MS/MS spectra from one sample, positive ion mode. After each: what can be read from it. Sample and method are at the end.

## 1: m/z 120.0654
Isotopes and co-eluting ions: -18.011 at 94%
56.0498:470[C3H6N+ (CH2O2 + H2O lost)] 61.0896:43 64.0263:52 74.0600:999[C3H8NO+ (CH2O2 lost)] 102.0549:265[C4H8NO2+ (H2O lost)] 102.0909:74 120.0655:59[C4H10NO3+ (precursor)]
Call: C4H10NO3+; most likely C4H9NO3 as [M+H]+. No structure assigned. Likely class: Carboxylic acids and derivatives. RT 1088 s. Collision energy 40.
Chance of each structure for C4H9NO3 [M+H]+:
  threonine, CC(O)C(N)C(=O)O 0.16
  other 0.84

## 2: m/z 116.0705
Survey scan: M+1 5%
55.0546:82[C4H7+ (CH3NO2 lost)] 72.0808:999[C4H10N+ (CO2 lost)]
Call: Ion formula C5H10NO2+; adduct and structure open. RT 1086 s. Collision energy 40.

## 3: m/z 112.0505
54.0355:66 90.9295:70 95.0237:160[C4H3N2O+ (NH3 lost)] 112.0505:999[C4H6N3O+ (precursor)]
Call: C4H6N3O+; most likely C4H5N3O as [M+H]+. No structure assigned. RT 1090 s. Collision energy 40.
Chance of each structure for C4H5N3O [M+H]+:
  Cytosine, N=c1ccnc(O)[nH]1 0.11
  other 0.89

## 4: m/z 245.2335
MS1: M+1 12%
58.0654:65[C3H8N+] 72.0444:30[C3H6NO+] 72.0807:64[C4H10N+] 84.0807:93[C5H10N+] 100.0756:999[C5H10NO+ from *CCCNC(C)=O] 112.1119:916[C7H14N+] 129.1385:483[C7H17N2+ from *CCCCNCCCN] 171.1490:314[C9H19N2O+ from *CCCCNCCCNC(C)=O]
Call: [M+H]+, C12H28N4O, CC(=O)NCCCNCCCCNCCCN, N1-acetylspermine [level 2]. RT 1090 s. Collision energy 40.

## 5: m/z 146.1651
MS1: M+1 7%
58.0654:48[C3H8N+ (C4H12N2 lost)] 72.0808:999[C4H10N+ from *CCCCN] 75.0916:68[C3H11N2+ (C4H9N lost)] 84.0806:50 112.1120:292 129.1385:124[C7H17N2+ (NH3 lost)] 146.1652:75[C7H20N3+ (precursor)]
Call: [M+H]+, C7H19N3, NCCCCNCCCN, spermidine [level 2] Stereochemistry is not determined. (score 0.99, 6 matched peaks). RT 1086 s. Collision energy 40.

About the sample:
Organism: Homo sapiens
Mass spectrometer: Thermo Q Exactive Plus Orbitrap
Material: tumor-infiltrating myeloid cells
Clinical group: glioblastoma
This injection: treatment: Tumor; chromatography: HILIC; Water''s Xbridge amide (100 x 3mm, 3.5 um)
Project: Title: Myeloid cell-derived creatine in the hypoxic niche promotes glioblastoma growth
